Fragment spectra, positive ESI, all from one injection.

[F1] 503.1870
81.0343 : 9 [C5H5O+]
85.0293 : 10 [C4H5O2+]
87.0450 : 3
97.0292 : 4
99.0447 : 3
127.0392 : 6 [C6H7O3+]
207.0762 : 43 [C10H11N2O3+]
265.8664 : 3
289.8522 : 3
305.1103 : 3
323.1235 : 56 [C15H19N2O6+ (loss of C6H12O6)]
336.8047 : 6
336.8569 : 3
341.1340 : 100 [C15H21N2O7+ (loss of C6H10O5)]
354.9275 : 3
Interpretation: Likely formula C21H30N2O12 ([M+H]+, ion C21H31N2O12+). Confidence 0.93. Elutes at 3.3 min.

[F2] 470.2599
57.0343 : 4
57.0707 : 14 [C4H9+]
71.0498 : 26 [C4H7O+]
75.0447 : 4 [C3H7O2+]
83.0497 : 7 [C5H7O+]
85.0290 : 66 [C4H5O2+]
85.0653 : 9 [C5H9O+]
109.1015 : 32 [C8H13+]
111.0443 : 9 [C6H7O2+]
127.0392 : 6 [C6H7O3+]
127.1119 : 100 [C8H15O+]
129.0547 : 45 [C6H9O3+]
141.1275 : 8 [C9H17O+]
145.0495 : 4 [C6H9O4+]
145.1223 : 83 [C8H17O2+]
147.0652 : 22 [C6H11O4+]
159.1378 : 5 [C9H19O2+]
255.0865 : 4
Interpretation: Likely formula C20H36O11 ([M+NH4]+, ion C20H40NO11+). Likely class: Fatty Acyls. Confidence 0.98. Elutes at 4.1 min.

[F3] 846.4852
173.1324 : 8 [C13H17+]
175.1487 : 10 [C13H19+]
187.1482 : 13 [C14H19+]
189.1643 : 9 [C14H21+]
191.1423 : 10 [C13H19O+]
199.1483 : 9 [C15H19+]
201.1643 : 14 [C15H21+]
205.1589 : 24 [C14H21O+]
219.1736 : 15 [C15H23O+]
251.1634 : 9 [C15H23O3+]
393.3131 : 10
405.3156 : 25 [C29H41O+]
423.3238 : 34 [C29H43O2+]
425.3398 : 10 [C29H45O2+]
439.3184 : 13
451.3185 : 27 [C30H43O3+]
469.3305 : 100 [C30H45O4+]
631.3788 : 36
Interpretation: Composition C42H72NO16+; not identified further. Confidence 0.99. Elutes at 4.8 min.

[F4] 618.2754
149.0597 : 4
153.0181 : 5 [C7H5O4+]
163.0753 : 2
167.0704 : 3
177.0545 : 6 [C10H9O3+]
181.0858 : 7 [C10H13O3+]
193.0859 : 20 [C11H13O3+]
195.1016 : 4
209.0808 : 51 [C11H13O4+]
211.0964 : 100 [C11H15O4+]
Interpretation: Likely formula C28H40O14 ([M+NH4]+, ion C28H44NO14+). Likely class: Lignan glycosides. Confidence 1.00. Elutes at 4.2 min.
Ranked candidates for C28H40O14 [M+NH4]+: COc1cc(C(OC2OC(CO)C(O)C(O)C2O)C(CO)Oc2c(OC)cc(CCCO)cc2OC)cc(OC)c1O (in silico), p=0.06; COc1cc(CCCO)cc(OC)c1OC(CO)C(O)c1cc(OC)c(OC2OC(CO)C(O)C(O)C2O)c(OC)c1 (in silico), p=0.04; COc1cc(C(O)C(COC2OC(CO)C(O)C(O)C2O)Oc2c(OC)cc(CCCO)cc2OC)cc(OC)c1O (in silico), p=0.03; something else, p=0.87

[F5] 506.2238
52.9160 : 3
57.0344 : 3 [C3H5O+]
73.0291 : 7 [C3H5O2+]
85.0292 : 12 [C4H5O2+]
97.0292 : 6 [C5H5O2+]
115.0396 : 9 [C5H7O3+]
118.0096 : 3
127.0399 : 6 [C6H7O3+]
133.0499 : 14 [C5H9O4+]
144.0659 : 5
145.0502 : 5 [C6H9O4+]
145.0861 : 4
163.0758 : 16 [C10H11O2+]
195.1015 : 100 [C11H15O3+]
275.2073 : 4
327.0219 : 3
464.4088 : 3
Interpretation: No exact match. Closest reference: Gaultherin, COC(=O)c1ccccc1OC1OC(COC2OCC(O)C(O)C2O)C(O)C(O)C1O ([M+NH4]+ 464.1763), shifted by +42.0470 (+C3H6). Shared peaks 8, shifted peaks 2. Formula C22H32O12, [M+NH4]+. The formula is firmer than the structure. Elutes at 4.8 min.

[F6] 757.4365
85.0290 : 10 [C4H5O2+]
109.0649 : 11 [C7H9O+]
115.0755 : 14 [C6H11O2+]
127.0392 : 6 [C6H7O3+]
147.1169 : 16 [C11H15+]
167.1061 : 9 [C10H15O2+]
173.1333 : 5 [C13H17+]
217.0313 : 6
253.1951 : 51 [C19H25+]
271.2051 : 100 [C19H27O+]
283.2433 : 8 [C21H31+]
289.2156 : 47 [C19H29O2+]
292.8506 : 5
356.9861 : 6
433.3284 : 6
451.2683 : 97 [C25H39O7+]
595.3845 : 19 [C33H55O9+ (loss of C6H10O5)]
624.8005 : 6
Interpretation: Likely formula C39H64O14 ([M+H]+, ion C39H65O14+). Likely class: Steroids and steroid derivatives. Confidence 0.92. Elutes at 4.6 min.

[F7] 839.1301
69.0341 : 7 [C4H5O+]
81.0340 : 13 [C5H5O+]
109.0287 : 14 [C6H5O2+]
127.0391 : 6 [C6H7O3+]
235.0235 : 8 [C11H7O6+]
259.0233 : 3
263.0186 : 5 [C12H7O7+]
273.0019 : 3
275.0185 : 6 [C13H7O7+]
276.0258 : 4
277.0340 : 100 [C13H9O7+]
291.0131 : 4 [C13H7O8+]
303.0132 : 83
319.0083 : 14
375.0699 : 4
393.0811 : 23 [C18H17O10+]
519.1124 : 5 [C24H23O13+]
839.1286 : 3 [C38H31O22+ (precursor)]
Interpretation: Composition C38H31O22+; not identified further. Likely class: Tannins. Confidence 0.98. Elutes at 5.0 min.

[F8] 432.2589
85.0654 : 3
95.0859 : 11 [C7H11+]
113.0599 : 9 [C6H9O2+]
119.0856 : 3
123.0806 : 11 [C8H11O+]
135.1168 : 8 [C10H15+]
147.1168 : 3
149.0961 : 14 [C10H13O+]
151.1481 : 3
161.1324 : 8 [C12H17+]
163.1117 : 9 [C11H15O+]
165.1272 : 4
179.1428 : 4
189.1272 : 12 [C13H17O+]
207.1378 : 100 [C13H19O2+]
225.1481 : 8 [C13H21O3+]
Interpretation: Likely formula C21H34O8 ([M+NH4]+, ion C21H38NO8+). Confidence 0.95. Elutes at 3.9 min.

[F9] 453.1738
247.1308 : 4 [C13H20NaO3+]
291.1200 : 100 [C14H20NaO5+ (loss of C6H10O5)]
291.1529 : 4
453.1709 : 27 [C20H30NaO10+ (precursor)]
Interpretation: Likely formula C20H30O10 ([M+Na]+, ion C20H30NaO10+). Confidence 0.98. Elutes at 4.9 min.

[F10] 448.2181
97.0652 : 14 [C6H9O+]
99.0445 : 10 [C5H7O2+]
121.0650 : 5 [C8H9O+]
125.0598 : 33 [C7H9O2+]
143.0703 : 48 [C7H11O3+]
145.1015 : 9 [C11H13+]
159.1165 : 6 [C12H15+]
163.1117 : 53 [C11H15O+]
173.0958 : 36 [C12H13O+]
181.1226 : 6 [C11H17O2+]
187.1116 : 32 [C13H15O+]
191.1063 : 20 [C12H15O2+]
205.1223 : 66 [C13H17O2+]
215.1065 : 61 [C14H15O2+]
233.1170 : 100 [C14H17O3+]
233.1525 : 5 [C15H21O2+]
251.1276 : 30 [C14H19O4+ (loss of C6H15NO6)]
269.1383 : 19 [C14H21O5+ (loss of C6H13NO5)]
Interpretation: Likely formula C20H30O10 ([M+NH4]+, ion C20H34NO10+). Confidence 0.97. Elutes at 4.9 min.
Ranked candidates for C20H30O10 [M+NH4]+: CC(C=CC(=O)O)=CC=CCC(OC1OC(CO)C(O)C(O)C1O)C(C)CC(=O)O, p=0.41; something else, p=0.59

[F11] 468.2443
97.0654 : 4 [C6H9O+]
121.0650 : 16 [C8H9O+]
139.0751 : 6 [C8H11O2+]
143.0706 : 6 [C7H11O3+]
157.0860 : 10 [C8H13O3+]
157.1221 : 9 [C9H17O2+]
175.1111 : 4 [C12H15O+]
189.1274 : 5 [C13H17O+]
193.1222 : 11 [C12H17O2+]
199.1119 : 7 [C14H15O+]
207.1381 : 12 [C13H19O2+]
211.1327 : 22 [C12H19O3+]
217.1222 : 68 [C14H17O2+]
229.1432 : 5 [C12H21O4+]
235.1327 : 100 [C14H19O3+]
253.1432 : 97 [C14H21O4+]
271.1543 : 13 [C14H23O5+ (loss of C6H15NO6)]
289.1637 : 10 [C14H25O6+ (loss of C6H13NO5)]
Interpretation: Likely formula C20H34O11 ([M+NH4]+, ion C20H38NO11+). Confidence 0.98. Elutes at 4.4 min.

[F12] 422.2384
119.0856 : 3
121.1012 : 3
161.1324 : 36 [C12H17+]
179.1429 : 23 [C12H19O+]
189.1273 : 5 [C13H17O+]
197.1535 : 3
207.1378 : 21 [C13H19O2+]
225.1482 : 100 [C13H21O3+ (loss of C6H15NO6)]
243.1588 : 60 [C13H23O4+ (loss of C6H13NO5)]
Interpretation: Likely formula C19H32O9 ([M+NH4]+, ion C19H36NO9+). Confidence 0.96. Elutes at 4.2 min.

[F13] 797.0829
69.0342 : 7 [C4H5O+]
81.0340 : 14 [C5H5O+]
109.0286 : 15 [C6H5O2+]
127.0391 : 7 [C6H7O3+]
235.0234 : 6 [C11H7O6+]
259.0235 : 3
273.0027 : 3
275.0180 : 5 [C13H7O7+]
276.0261 : 4
277.0340 : 100 [C13H9O7+]
289.0337 : 6 [C14H9O7+]
303.0132 : 83
305.0291 : 4 [C14H9O8+]
319.0084 : 7
333.0237 : 8 [C15H9O9+]
351.0343 : 34 [C15H11O10+]
477.0658 : 6 [C21H17O13+]
797.0826 : 3 [C35H25O22+ (precursor)]
Interpretation: Composition C35H25O22+; not identified further. Likely class: Tannins. Confidence 0.96. Elutes at 4.3 min.

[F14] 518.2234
57.0343 : 4
69.0341 : 5 [C4H5O+]
73.0290 : 12 [C3H5O2+]
79.0549 : 3
85.0289 : 42 [C4H5O2+]
85.0653 : 26 [C5H9O+]
91.0394 : 3
97.0287 : 18 [C5H5O2+]
105.0337 : 7 [C7H5O+]
115.0393 : 13 [C5H7O3+]
123.0442 : 100 [C7H7O2+]
127.0390 : 20 [C6H7O3+]
133.0496 : 21 [C5H9O4+]
145.0495 : 52 [C6H9O4+]
150.0764 : 3
163.0602 : 16 [C6H11O5+]
229.1068 : 4
285.0972 : 4 [C13H17O7+]
Interpretation: Likely formula C23H32O12 ([M+NH4]+, ion C23H36NO12+). Confidence 0.99. Elutes at 5.0 min.

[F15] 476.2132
55.0187 : 4
57.0343 : 9 [C3H5O+]
61.0292 : 4 [C2H5O2+]
69.0342 : 8 [C4H5O+]
73.0290 : 23 [C3H5O2+]
85.0289 : 47 [C4H5O2+]
97.0288 : 30 [C5H5O2+]
115.0392 : 32 [C5H7O3+]
127.0390 : 23 [C6H7O3+]
133.0495 : 46 [C5H9O4+]
137.0597 : 13 [C8H9O2+]
145.0494 : 31 [C6H9O4+]
150.0760 : 7 [C5H12NO4+]
153.0183 : 9 [C7H5O4+]
163.0596 : 4 [C6H11O5+]
165.0910 : 100 [C10H13O2+]
223.0591 : 5 [C11H11O5+]
241.0711 : 5 [C11H13O6+]
Interpretation: Likely formula C21H30O11 ([M+NH4]+, ion C21H34NO11+). Likely class: Organooxygen compounds. Confidence 0.99. Elutes at 4.8 min.
Ranked candidates for C21H30O11 [M+NH4]+: Gein, C=CCc1ccc(OC2OC(COC3OCC(O)C(O)C3O)C(O)C(O)C2O)c(OC)c1, p=0.44; something else, p=0.56

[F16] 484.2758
57.0343 : 11 [C3H5O+]
73.0290 : 13 [C3H5O2+]
81.0705 : 17 [C6H9+]
85.0288 : 25 [C4H5O2+]
85.0653 : 5 [C5H9O+]
97.0288 : 20 [C5H5O2+]
115.0393 : 13 [C5H7O3+]
123.1169 : 100 [C9H15+]
127.0391 : 12 [C6H7O3+]
133.0493 : 18 [C5H9O4+]
141.1273 : 69 [C9H17O+]
145.0495 : 18 [C6H9O4+]
155.1427 : 18 [C10H19O+]
173.1535 : 23 [C10H21O2+]
186.2057 : 5
327.1122 : 4
336.8566 : 5
336.8922 : 8
Interpretation: Likely formula C21H38O11 ([M+NH4]+, ion C21H42NO11+). Confidence 0.98. Elutes at 5.0 min.

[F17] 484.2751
59.0499 : 21 [C3H7O+]
67.0548 : 8 [C5H7+]
73.0291 : 4
81.0704 : 31 [C6H9+]
83.0861 : 6 [C6H11+]
85.0289 : 11 [C4H5O2+]
85.0654 : 9 [C5H9O+]
97.0287 : 8 [C5H5O2+]
97.1015 : 5 [C7H13+]
99.0808 : 9 [C6H11O+]
115.0392 : 7 [C5H7O3+]
123.1169 : 100 [C9H15+]
127.0390 : 5 [C6H7O3+]
133.0495 : 11 [C5H9O4+]
141.1273 : 70 [C9H17O+]
145.0494 : 10 [C6H9O4+]
155.1429 : 16 [C10H19O+]
173.1535 : 37 [C10H21O2+]
Interpretation: Likely formula C21H38O11 ([M+NH4]+, ion C21H42NO11+). Confidence 0.99. Elutes at 4.6 min.

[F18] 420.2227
107.0858 : 7 [C8H11+]
111.0808 : 7 [C7H11O+]
121.1014 : 11 [C9H13+]
123.0805 : 9 [C8H11O+]
127.0754 : 16 [C7H11O2+]
135.1169 : 19 [C10H15+]
137.0960 : 10 [C9H13O+]
145.1013 : 8 [C11H13+]
149.1323 : 7 [C11H17+]
151.1117 : 10 [C10H15O+]
159.1167 : 32 [C12H15+]
161.0955 : 6 [C11H13O+]
163.1116 : 66 [C11H15O+]
177.1273 : 40 [C12H17O+]
181.1223 : 11 [C11H17O2+]
187.1117 : 19 [C13H15O+]
205.1221 : 57 [C13H17O2+]
223.1326 : 100 [C13H19O3+ (loss of C6H15NO6)]
Interpretation: Likely formula C19H30O9 ([M+NH4]+, ion C19H34NO9+). Confidence 0.95. Elutes at 3.8 min.

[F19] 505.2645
57.0343 : 7 [C3H5O+]
73.0290 : 14 [C3H5O2+]
85.0289 : 19 [C4H5O2+]
95.0860 : 6 [C7H11+]
97.0287 : 12 [C5H5O2+]
99.0808 : 100 [C6H11O+]
109.1016 : 10 [C8H13+]
115.0393 : 20 [C5H7O3+]
121.1015 : 7 [C9H13+]
127.0390 : 6 [C6H7O3+]
133.0496 : 34 [C5H9O4+]
135.1169 : 16 [C10H15+]
145.0496 : 7 [C6H9O4+]
155.1066 : 20 [C9H15O2+]
175.1482 : 10 [C13H19+]
193.1587 : 53 [C13H21O+]
211.1691 : 96 [C13H23O2+]
505.2635 : 20 [C24H41O11+ (precursor)]
Interpretation: Composition C24H41O11+; not identified further. Confidence 0.99. Elutes at 4.8 min.

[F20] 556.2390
85.0289 : 6 [C4H5O2+]
137.0596 : 100 [C8H9O2+]
151.0756 : 5 [C9H11O2+]
175.0752 : 83 [C11H11O2+]
187.0749 : 29 [C12H11O2+]
189.0918 : 13 [C12H13O2+]
205.0855 : 22 [C12H13O3+]
217.0857 : 19 [C13H13O3+]
235.0965 : 18 [C13H15O4+]
263.1083 : 6
271.0955 : 12 [C16H15O4+]
291.1014 : 26 [C19H15O3+]
311.1266 : 24
323.1272 : 53
336.8221 : 10
336.8580 : 6
341.1381 : 72
437.9634 : 6
Interpretation: COc1cc(C(O)C2COC(c3ccc(OC4OC(CO)C(O)C(O)C4O)c(OC)c3)C2CO)ccc1O or a close isomer (C26H34O12, [M+NH4]+). Likely class: Lignan glycosides. Confidence 0.92. Elutes at 3.7 min.
Ranked candidates for C26H34O12 [M+NH4]+: olivil 4-O-glucopyranoside, COc1cc(CC2(O)COC(c3ccc(OC4OC(CO)C(O)C(O)C4O)c(OC)c3)C2CO)ccc1O, p=0.08; COc1cc(C(O)C2COC(c3ccc(OC4OC(CO)C(O)C(O)C4O)c(OC)c3)C2CO)ccc1O, p=0.08; Olivil 4'-O-glucoside, COc1cc(C2OCC(O)(Cc3ccc(OC4OC(CO)C(O)C(O)C4O)c(OC)c3)C2CO)ccc1O, p=0.06; COc1cc2c(cc1O)CC(O)(CO)C(CO)C2c1ccc(OC2OC(CO)C(O)C(O)C2O)c(OC)c1, p=0.05; Tanegoside (Not validated), COc1cc(C2OCC(C(OC3OC(CO)C(O)C(O)C3O)c3ccc(O)c(OC)c3)C2CO)ccc1O, p=0.04; something else, p=0.69

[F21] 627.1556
71.0498 : 6 [C4H7O+]
85.0289 : 13 [C4H5O2+]
129.0547 : 5 [C6H9O3+]
303.0497 : 15 [C15H11O7+]
319.0447 : 100 [C15H11O8+]
Interpretation: Composition C27H31O17+; not identified further. Likely class: Flavonoids. Confidence 1.00. Elutes at 4.1 min.

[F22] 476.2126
69.0344 : 3
73.0290 : 14 [C3H5O2+]
85.0290 : 11 [C4H5O2+]
97.0289 : 8 [C5H5O2+]
107.0494 : 100 [C7H7O+]
115.0393 : 11 [C5H7O3+]
127.0391 : 7 [C6H7O3+]
131.0493 : 2
133.0494 : 12 [C5H9O4+]
145.0494 : 11 [C6H9O4+]
149.0598 : 6 [C9H9O2+]
150.0767 : 4
163.0605 : 4
165.0910 : 48 [C10H13O2+]
189.0918 : 4 [C12H13O2+]
203.0701 : 2
207.1023 : 3
259.0816 : 2
Interpretation: Likely formula C21H30O11 ([M+NH4]+, ion C21H34NO11+). Likely class: Organooxygen compounds. Confidence 1.00. Elutes at 3.8 min.

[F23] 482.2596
69.0705 : 4 [C5H9+]
71.0500 : 5 [C4H7O+]
73.0290 : 5 [C3H5O2+]
85.0289 : 14 [C4H5O2+]
93.0704 : 5 [C7H9+]
97.0288 : 10 [C5H5O2+]
107.0861 : 5 [C8H11+]
115.0393 : 8 [C5H7O3+]
119.0857 : 4
125.1326 : 9 [C9H17+]
127.0392 : 8 [C6H7O3+]
133.0495 : 15 [C5H9O4+]
135.1168 : 21 [C10H15+]
145.0494 : 14 [C6H9O4+]
153.1273 : 100 [C10H17O+]
163.0602 : 5 [C6H11O5+]
165.1278 : 5 [C11H17O+]
315.1798 : 7 [C16H27O6+ (loss of C5H13NO5)]
Interpretation: Likely formula C21H36O11 ([M+NH4]+, ion C21H40NO11+). Confidence 0.98. Elutes at 4.2 min.

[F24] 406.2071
71.0497 : 2 [C4H7O+]
85.0289 : 6 [C4H5O2+]
85.0653 : 46 [C5H9O+]
99.0806 : 3 [C6H11O+]
111.0444 : 3 [C6H7O2+]
119.0858 : 3
131.0856 : 10 [C10H11+]
145.0495 : 3 [C6H9O4+]
145.1012 : 5 [C11H13+]
149.0960 : 11 [C10H13O+]
163.1116 : 6 [C11H15O+]
165.0910 : 2 [C10H13O2+]
167.1066 : 16 [C10H15O2+]
191.1065 : 39 [C12H15O2+]
209.1171 : 71 [C12H17O3+ (loss of C6H15NO6)]
227.1276 : 100 [C12H19O4+ (loss of C6H13NO5)]
Interpretation: [M+NH4]+, C18H28O9, C1CC(CC(=O)O)C(CC=CCCOC2OC(CO)C(O)C(O)C2O)C1=O, 12:4+3O fatty acyl hexoside [level 2] No standard was run, so an isomer is possible. Class: Lipids and lipid-like molecules > Fatty Acyls. Elutes at 3.9 min.

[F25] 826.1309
81.0340 : 10 [C5H5O+]
109.0287 : 20 [C6H5O2+]
127.0388 : 6 [C6H7O3+]
153.0182 : 4
193.0131 : 19 [C9H5O5+]
221.0078 : 100
239.0181 : 6 [C10H7O7+]
257.0292 : 7 [C10H9O8+]
275.0196 : 3
303.0128 : 8
365.0506 : 7 [C16H13O10+]
419.0613 : 6 [C19H15O11+]
447.0567 : 4
459.0201 : 5 [C20H11O13+]
477.0302 : 10 [C20H13O14+]
603.0605 : 8 [C26H19O17+]
621.0715 : 16 [C26H21O18+]
639.0820 : 22 [C26H23O19+ (loss of C7H9NO5)]
Interpretation: Likely formula C33H28O24 ([M+NH4]+, ion C33H32NO24+). Likely class: Tannins. Confidence 0.97. Elutes at 3.6 min.
Ranked candidates for C33H28O24 [M+NH4]+: O=C(OC1OC(CO)C2OC(=O)C34CC(=O)C(O)(OC35C(=O)OC3C(O)COC35O)C3(O)Oc5c(O)c(O)cc(c5C34)C(=O)OC1C2O)c1cc(O)c(O)c(O)c1, p=0.12; something else, p=0.88

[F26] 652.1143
69.0342 : 2
85.0291 : 2 [C4H5O2+]
127.0391 : 6 [C6H7O3+]
277.0340 : 100 [C13H9O7+]
303.0136 : 15
321.0230 : 4 [C14H9O9+]
363.0341 : 4 [C16H11O10+]
465.0661 : 12 [C20H17O13+ (loss of C7H9NO5)]
Interpretation: Level 2: Corilagin | C27H22O18 | [M+NH4]+ | O=C(OC1OC2COC(=O)c3cc(O)c(O)c(O)c3-c3c(cc(O)c(O)c3O)C(=O)OC(C2O)C1O)c1cc(O)c(O)c(O)c1 A positional isomer or stereoisomer could give the same spectrum. (Phenylpropanoids and polyketides / Tannins). Elutes at 3.8 min.

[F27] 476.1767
57.0343 : 6 [C3H5O+]
69.0341 : 18 [C4H5O+]
85.0289 : 16 [C4H5O2+]
87.0445 : 43 [C4H7O2+]
97.0288 : 33 [C5H5O2+]
115.0392 : 89 [C5H7O3+]
127.0392 : 6 [C6H7O3+]
133.0495 : 94 [C5H9O4+]
145.0496 : 8 [C6H9O4+]
147.0439 : 80 [C9H7O2+]
150.0759 : 25 [C5H12NO4+]
165.0545 : 100 [C9H9O3+]
189.0548 : 11 [C11H9O3+]
207.0653 : 14 [C11H11O4+]
243.0640 : 8 [C14H11O4+]
279.0869 : 6 [C14H15O6+ (loss of C6H15NO6)]
336.8269 : 4
375.9685 : 4
Interpretation: Composition C20H30NO12+; not identified further. Confidence 1.00. Elutes at 3.7 min.

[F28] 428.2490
57.0343 : 8 [C3H5O+]
61.0292 : 7 [C2H5O2+]
69.0341 : 14 [C4H5O+]
73.0290 : 49 [C3H5O2+]
85.0289 : 100 [C4H5O2+]
91.0394 : 6 [C3H7O3+]
97.0288 : 57 [C5H5O2+]
103.0394 : 4
109.0286 : 7 [C6H5O2+]
115.0392 : 39 [C5H7O3+]
127.0391 : 51 [C6H7O3+]
133.0496 : 56 [C5H9O4+]
145.0495 : 99 [C6H9O4+]
150.0760 : 5 [C5H12NO4+]
163.0600 : 36 [C6H11O5+]
223.0603 : 8 [C11H11O5+]
241.0704 : 11
259.0811 : 9
Interpretation: Likely formula C18H34O10 ([M+NH4]+, ion C18H38NO10+). Likely class: Fatty Acyls. Confidence 0.98. Elutes at 4.8 min.

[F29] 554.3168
85.0290 : 8 [C4H5O2+]
95.0861 : 4
99.0809 : 4 [C6H11O+]
107.0858 : 4
121.1011 : 8 [C9H13+]
127.0391 : 3
137.1323 : 2
145.0497 : 8 [C6H9O4+]
163.0600 : 3
177.1637 : 100 [C13H21+]
195.1743 : 20 [C13H23O+]
213.1847 : 33 [C13H25O2+]
Interpretation: Likely formula C25H44O12 ([M+NH4]+, ion C25H48NO12+). Confidence 0.99. Elutes at 3.9 min.

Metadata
Species: Euphorbia
Instrument: Orbitrap Fusion
This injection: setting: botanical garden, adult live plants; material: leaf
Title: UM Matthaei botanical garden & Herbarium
